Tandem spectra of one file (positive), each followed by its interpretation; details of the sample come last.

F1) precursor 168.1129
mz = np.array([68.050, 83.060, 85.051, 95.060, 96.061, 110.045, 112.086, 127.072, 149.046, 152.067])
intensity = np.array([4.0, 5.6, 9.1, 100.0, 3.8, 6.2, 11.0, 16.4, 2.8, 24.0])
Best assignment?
Ion C8H14N3O+, likely [M+H]+ of C8H13N3O; structure open. Retention 0.3 min.
Fragment ions: 68.050: C4H6N+ (loss of C4H8N2O) | 83.060: C4H7N2+ (loss of C4H7NO) | 95.060: C5H7N2+ (loss of C3H7NO) | 112.086: C5H10N3+ (loss of C3H4O)

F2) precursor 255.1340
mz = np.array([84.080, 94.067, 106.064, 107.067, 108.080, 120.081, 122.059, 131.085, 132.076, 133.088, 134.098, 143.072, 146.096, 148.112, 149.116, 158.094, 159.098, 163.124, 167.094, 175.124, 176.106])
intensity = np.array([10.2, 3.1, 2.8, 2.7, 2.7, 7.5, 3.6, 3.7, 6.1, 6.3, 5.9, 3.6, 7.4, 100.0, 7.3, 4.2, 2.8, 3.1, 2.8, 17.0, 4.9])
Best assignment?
Ion C12H19N2O4+, likely [M+H]+ of C12H18N2O4; structure open. Retention 0.7 min.
Structure candidates for C12H18N2O4 [M+H]+, most likely first: 0.30 pyrraline, NC(CCCCn1c(C=O)ccc1CO)C(=O)O | 0.70 none of these
Fragment ions: 84.080: C5H10N+ (loss of C7H9NO4) | 120.081: C8H10N+ (loss of C4H9NO4) | 146.096: C10H12N+ (loss of C2H7NO4) | 148.112: C10H14N+ (loss of C2H5NO4) | 175.124: C11H15N2+ (loss of CH4O4) | 176.106: C11H14NO+ (loss of CH5NO3)

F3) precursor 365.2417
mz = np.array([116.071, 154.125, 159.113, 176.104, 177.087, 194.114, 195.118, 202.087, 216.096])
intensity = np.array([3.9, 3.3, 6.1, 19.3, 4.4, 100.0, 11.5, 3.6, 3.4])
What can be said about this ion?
The ion is C18H34N2NaO4+. Likely class: Carboxylic acids and derivatives. Retention 1.1 min.
Fragment ions: 176.104: C9H15NNaO+ (loss of C9H19NO3) | 194.114: C9H17NNaO2+ (loss of C9H17NO2)

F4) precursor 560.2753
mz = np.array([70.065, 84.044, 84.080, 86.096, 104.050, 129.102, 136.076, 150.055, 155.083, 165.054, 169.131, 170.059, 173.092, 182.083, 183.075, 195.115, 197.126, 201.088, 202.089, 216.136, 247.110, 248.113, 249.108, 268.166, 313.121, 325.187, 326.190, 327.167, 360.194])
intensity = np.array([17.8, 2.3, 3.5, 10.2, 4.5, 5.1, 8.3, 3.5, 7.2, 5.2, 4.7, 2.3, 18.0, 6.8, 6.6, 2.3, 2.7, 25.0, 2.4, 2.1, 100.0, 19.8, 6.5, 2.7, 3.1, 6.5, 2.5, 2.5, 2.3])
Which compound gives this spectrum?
Ion C24H42N5O8S+, likely [M+H]+ of C24H41N5O8S; structure open. Likely class: Polypeptides. Retention 3.1 min.
Structure candidates for C24H41N5O8S [M+H]+, most likely first: 0.18 CCC(C)C(NC(=O)C(C)NC(=O)C(N)CCC(=O)O)C(=O)N1CCCC1C(=O)NC(CCSC)C(=O)O | 0.05 CSCCC(NC(=O)C1CCCN1C(=O)C(CC(C)C)NC(=O)C(CCC(=O)O)NC(=O)C(C)N)C(=O)O (in silico) | 0.03 CCC(C)C(NC(=O)C(CCC(=O)O)NC(=O)C(C)N)C(=O)N1CCCC1C(=O)NC(CCSC)C(=O)O (in silico) | 0.74 none of these
Fragment ions: 70.065: C4H8N+ | 86.096: C5H12N+ | 104.050: C7H6N+ | 129.102: C6H13N2O+ | 136.076: C8H10NO+ | 165.054: C9H9O3+ | 173.092: C7H13N2O3+ | 183.075: C8H11N2O3+ | 201.088: C8H13N2O4+ | 249.108: C9H17N2O6+

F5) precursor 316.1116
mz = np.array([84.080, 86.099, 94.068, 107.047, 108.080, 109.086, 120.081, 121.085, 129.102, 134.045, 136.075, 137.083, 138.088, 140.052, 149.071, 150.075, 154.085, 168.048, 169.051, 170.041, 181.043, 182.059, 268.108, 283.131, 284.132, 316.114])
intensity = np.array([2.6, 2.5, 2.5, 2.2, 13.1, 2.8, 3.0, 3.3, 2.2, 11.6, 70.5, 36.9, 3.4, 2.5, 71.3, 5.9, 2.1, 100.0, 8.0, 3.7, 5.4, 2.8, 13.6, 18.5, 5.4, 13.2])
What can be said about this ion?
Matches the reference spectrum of Omeprazole 4-desmethylthioether. Formula C16H17N3O2S, ion [M+H]+, structure COc1ccc2[nH]c(SCc3ncc(C)c(O)c3C)nc2c1. Compound class: Organoheterocyclic compounds > Benzimidazoles. Retention 3.2 min.
Fragment ions: 108.080: C7H10N+ | 136.075: C8H10NO+ (*Cc1ncc(C)c(O)c1C) | 140.052: C7H10NS+ (loss of C9H8N2O2) | 149.071: C8H9N2O+ (*c1nc2cc(OC)ccc2[nH]1) | 168.048: C8H10NOS+ (*SCc1ncc(C)c(O)c1C) | 181.043: C8H9N2OS+ (*Sc1nc2cc(OC)ccc2[nH]1) | 268.108: C15H14N3O2+ (loss of CH4S) | 316.114: C16H18N3O2S+ precursor

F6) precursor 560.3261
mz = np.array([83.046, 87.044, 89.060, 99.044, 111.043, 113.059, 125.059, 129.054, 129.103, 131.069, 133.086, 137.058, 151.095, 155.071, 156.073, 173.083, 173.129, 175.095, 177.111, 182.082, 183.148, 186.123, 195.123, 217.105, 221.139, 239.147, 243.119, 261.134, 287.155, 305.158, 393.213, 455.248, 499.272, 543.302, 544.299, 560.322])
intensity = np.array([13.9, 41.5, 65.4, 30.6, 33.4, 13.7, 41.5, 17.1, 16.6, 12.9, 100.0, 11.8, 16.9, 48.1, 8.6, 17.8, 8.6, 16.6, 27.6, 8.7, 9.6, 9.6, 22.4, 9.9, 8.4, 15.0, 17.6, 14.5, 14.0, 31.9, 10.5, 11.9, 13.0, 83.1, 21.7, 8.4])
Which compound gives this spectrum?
The ion is C24H50NO13+. Retention 3.2 min.
Fragment ions: 87.044: C4H7O2+ | 89.060: C4H9O2+ | 99.044: C5H7O2+ | 111.043: C6H7O2+ | 113.059: C6H9O2+ | 125.059: C7H9O2+ | 129.054: C6H9O3+ | 131.069: C6H11O3+ | 133.086: C6H13O3+ | 137.058: C8H9O2+ | 151.095: C6H15O4+ | 155.071: C8H11O3+ | 175.095: C8H15O4+ | 177.111: C8H17O4+ | 182.082: C9H12NO3+ | 195.123: C8H19O5+ | 217.105: C10H17O5+ | 221.139: C10H21O5+ | 239.147: C10H23O6+ | 261.134: C12H21O6+ | 305.158: C14H25O7+ | 455.248: C20H39O11+ (loss of C4H11NO2) | 499.272: C22H43O12+ (loss of C2H7NO) | 543.302: C24H47O13+ (loss of NH3) | 544.299: C23H46NO13+ (loss of CH4) | 560.322: C24H50NO13+ precursor

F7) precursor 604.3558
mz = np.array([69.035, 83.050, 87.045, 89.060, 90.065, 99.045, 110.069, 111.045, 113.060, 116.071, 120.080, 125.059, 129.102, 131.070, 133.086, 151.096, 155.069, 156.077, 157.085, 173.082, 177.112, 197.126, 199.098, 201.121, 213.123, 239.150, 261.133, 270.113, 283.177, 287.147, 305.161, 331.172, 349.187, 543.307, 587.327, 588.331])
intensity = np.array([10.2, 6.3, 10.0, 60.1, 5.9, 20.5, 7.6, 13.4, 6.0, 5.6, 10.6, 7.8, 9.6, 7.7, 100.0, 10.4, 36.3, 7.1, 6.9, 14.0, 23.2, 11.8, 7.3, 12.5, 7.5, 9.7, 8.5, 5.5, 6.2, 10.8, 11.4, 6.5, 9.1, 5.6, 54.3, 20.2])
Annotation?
Ion C26H54NO14+, likely [M+NH4]+ of C26H50O14; structure open. Retention 3.3 min.
Fragment ions: 69.035: C4H5O+ | 83.050: C5H7O+ | 89.060: C4H9O2+ | 99.045: C5H7O2+ | 111.045: C6H7O2+ | 113.060: C6H9O2+ | 125.059: C7H9O2+ | 131.070: C6H11O3+ | 133.086: C6H13O3+ | 151.096: C6H15O4+ | 155.069: C8H11O3+ | 157.085: C8H13O3+ | 177.112: C8H17O4+ | 199.098: C10H15O4+ | 261.133: C12H21O6+ | 270.113: C16H16NO3+ | 287.147: C14H23O6+ | 331.172: C16H27O7+ | 587.327: C26H51O14+ (loss of NH3)

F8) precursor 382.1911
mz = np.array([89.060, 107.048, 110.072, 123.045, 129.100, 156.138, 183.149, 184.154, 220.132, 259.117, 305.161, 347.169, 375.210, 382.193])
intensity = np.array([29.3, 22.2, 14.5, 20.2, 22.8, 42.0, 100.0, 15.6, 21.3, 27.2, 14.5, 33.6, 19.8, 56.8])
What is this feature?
No annotation. Retention 3.5 min.

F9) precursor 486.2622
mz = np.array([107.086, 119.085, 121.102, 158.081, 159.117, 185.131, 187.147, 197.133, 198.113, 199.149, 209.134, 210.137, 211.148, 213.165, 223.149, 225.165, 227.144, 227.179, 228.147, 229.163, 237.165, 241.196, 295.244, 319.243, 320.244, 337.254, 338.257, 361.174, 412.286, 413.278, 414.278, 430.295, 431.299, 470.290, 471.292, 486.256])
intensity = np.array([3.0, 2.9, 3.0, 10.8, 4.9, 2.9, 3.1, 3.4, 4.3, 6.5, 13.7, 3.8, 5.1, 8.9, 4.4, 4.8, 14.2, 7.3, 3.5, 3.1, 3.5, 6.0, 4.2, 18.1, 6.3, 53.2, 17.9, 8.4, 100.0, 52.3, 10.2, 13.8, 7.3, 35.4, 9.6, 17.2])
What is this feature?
The ion is C26H41KNO5+. This ion alone may not settle the call. Retention 4.8 min.
Fragment ions: 158.081: C7H12NO3+ | 159.117: C12H15+ | 198.113: C10H16NO3+ | 199.149: C15H19+ | 209.134: C16H17+ | 211.148: C16H19+ | 213.165: C16H21+ | 223.149: C17H19+ | 225.165: C17H21+ | 227.144: C16H19O+ | 227.179: C17H23+ | 241.196: C18H25+ | 295.244: C22H31+ (loss of C4H10KNO5) | 319.243: C24H31+ (loss of C2H10KNO5) | 320.244: C16H34NO5+ (loss of C10H7K) | 337.254: C24H33O+ (loss of C2H8KNO4) | 361.174: C19H30KO4+ (loss of C7H11NO) | 412.286: C26H38NO3+ (loss of H3KO2) | 414.278: C24H41KNO2+ (loss of C2O3) | 430.295: C26H40NO4+ (loss of HKO) | 486.256: C26H41KNO5+ precursor

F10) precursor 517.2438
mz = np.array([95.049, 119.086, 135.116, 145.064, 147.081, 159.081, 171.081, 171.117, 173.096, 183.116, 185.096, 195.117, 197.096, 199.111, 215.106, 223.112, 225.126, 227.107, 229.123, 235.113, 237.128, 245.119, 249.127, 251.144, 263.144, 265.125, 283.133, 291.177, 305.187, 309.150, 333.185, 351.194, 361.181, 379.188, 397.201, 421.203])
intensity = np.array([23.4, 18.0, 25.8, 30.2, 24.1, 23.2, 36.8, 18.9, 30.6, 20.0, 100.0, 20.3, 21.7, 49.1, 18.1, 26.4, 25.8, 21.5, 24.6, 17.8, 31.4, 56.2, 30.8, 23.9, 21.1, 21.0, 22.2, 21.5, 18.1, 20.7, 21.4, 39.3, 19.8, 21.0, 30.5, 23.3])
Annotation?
Ion C28H37O9+, likely [M+H]+ of C28H36O9; structure open. Retention 4.8 min.
Fragment ions: 95.049: C6H7O+ | 119.086: C9H11+ | 135.116: C10H15+ | 145.064: C10H9O+ | 147.081: C10H11O+ | 159.081: C11H11O+ | 171.081: C12H11O+ | 171.117: C13H15+ | 173.096: C12H13O+ | 183.116: C14H15+ | 185.096: C13H13O+ | 195.117: C15H15+ | 197.096: C14H13O+ | 199.111: C14H15O+ | 215.106: C14H15O2+ | 223.112: C16H15O+ | 225.126: C16H17O+ | 227.107: C15H15O2+ | 229.123: C15H17O2+ | 235.113: C17H15O+ | 237.128: C17H17O+ | 245.119: C15H17O3+ | 249.127: C18H17O+ | 251.144: C18H19O+ | 263.144: C19H19O+ | 283.133: C18H19O3+ | 291.177: C14H27O6+ | 305.187: C22H25O+ | 309.150: C20H21O3+ | 333.185: C23H25O2+ (loss of C5H12O7) | 351.194: C23H27O3+ (loss of C5H10O6) | 379.188: C24H27O4+ (loss of C4H10O5) | 397.201: C24H29O5+ (loss of C4H8O4) | 421.203: C26H29O5+ (loss of C2H8O4)

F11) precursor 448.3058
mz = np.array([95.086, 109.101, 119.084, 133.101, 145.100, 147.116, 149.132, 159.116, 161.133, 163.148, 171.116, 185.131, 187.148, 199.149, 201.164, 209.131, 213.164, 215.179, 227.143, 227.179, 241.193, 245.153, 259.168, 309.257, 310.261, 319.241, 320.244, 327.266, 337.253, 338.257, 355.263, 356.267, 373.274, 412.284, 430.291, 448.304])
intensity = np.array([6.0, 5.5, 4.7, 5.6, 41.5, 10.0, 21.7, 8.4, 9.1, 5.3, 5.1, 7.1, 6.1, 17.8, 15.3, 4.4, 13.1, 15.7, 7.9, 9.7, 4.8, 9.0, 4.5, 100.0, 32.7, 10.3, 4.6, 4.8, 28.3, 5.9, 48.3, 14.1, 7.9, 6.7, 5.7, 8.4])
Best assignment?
The ion is C26H42NO5+. Likely class: Steroids and steroid derivatives. Retention 5.1 min.
Fragment ions: 95.086: C7H11+ | 109.101: C8H13+ | 119.084: C9H11+ | 133.101: C10H13+ | 145.100: C11H13+ | 147.116: C11H15+ | 149.132: C11H17+ | 159.116: C12H15+ | 161.133: C12H17+ | 163.148: C12H19+ | 171.116: C13H15+ | 185.131: C14H17+ | 187.148: C14H19+ | 199.149: C15H19+ | 201.164: C15H21+ | 209.131: C16H17+ | 213.164: C16H21+ | 215.179: C16H23+ | 227.143: C16H19O+ | 227.179: C17H23+ | 241.193: C18H25+ | 245.153: C16H21O2+ | 259.168: C17H23O2+ (loss of C9H19NO3) | 309.257: C23H33+ (loss of C3H9NO5) | 319.241: C24H31+ (loss of C2H11NO5) | 327.266: C23H35O+ (loss of C3H7NO4) | 337.253: C24H33O+ (loss of C2H9NO4) | 355.263: C24H35O2+ (loss of C2H7NO3) | 373.274: C24H37O3+ (loss of C2H5NO2) | 412.284: C26H38NO3+ (loss of 2 H2O) | 430.291: C26H40NO4+ (loss of H2O) | 448.304: C26H42NO5+ precursor

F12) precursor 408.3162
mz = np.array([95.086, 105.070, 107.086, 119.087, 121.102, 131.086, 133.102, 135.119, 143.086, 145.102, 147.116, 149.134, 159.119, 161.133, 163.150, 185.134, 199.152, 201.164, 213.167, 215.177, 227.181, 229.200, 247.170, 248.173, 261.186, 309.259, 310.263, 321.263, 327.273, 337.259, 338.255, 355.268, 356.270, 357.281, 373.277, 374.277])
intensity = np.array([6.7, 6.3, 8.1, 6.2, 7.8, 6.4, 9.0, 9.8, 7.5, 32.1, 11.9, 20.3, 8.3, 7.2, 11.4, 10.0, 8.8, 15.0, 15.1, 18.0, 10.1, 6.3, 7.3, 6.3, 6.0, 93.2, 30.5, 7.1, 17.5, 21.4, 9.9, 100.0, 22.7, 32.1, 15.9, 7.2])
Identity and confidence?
The ion is C24H42NO4+. Likely class: Steroids and steroid derivatives. Retention 5.6 min.
Fragment ions: 95.086: C7H11+ | 105.070: C8H9+ | 107.086: C8H11+ | 121.102: C9H13+ | 131.086: C10H11+ | 133.102: C10H13+ | 143.086: C11H11+ | 145.102: C11H13+ | 147.116: C11H15+ | 161.133: C12H17+ | 201.164: C15H21+ | 215.177: C16H23+ (loss of C8H19NO4) | 247.170: C16H23O2+ (loss of C8H19NO2) | 261.186: C17H25O2+ (loss of C7H17NO2) | 309.259: C23H33+ (loss of CH9NO4)

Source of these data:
Organism: Homo sapiens
Acquired on: maXis
Preparation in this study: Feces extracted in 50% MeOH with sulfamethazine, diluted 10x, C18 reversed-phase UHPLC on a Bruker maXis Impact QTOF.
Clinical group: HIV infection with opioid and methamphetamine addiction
Material: feces
Extract: 50% methanol
Treatment: with buffer
Method: C18 RP-UHPLC, Bruker maXis Impact
Title: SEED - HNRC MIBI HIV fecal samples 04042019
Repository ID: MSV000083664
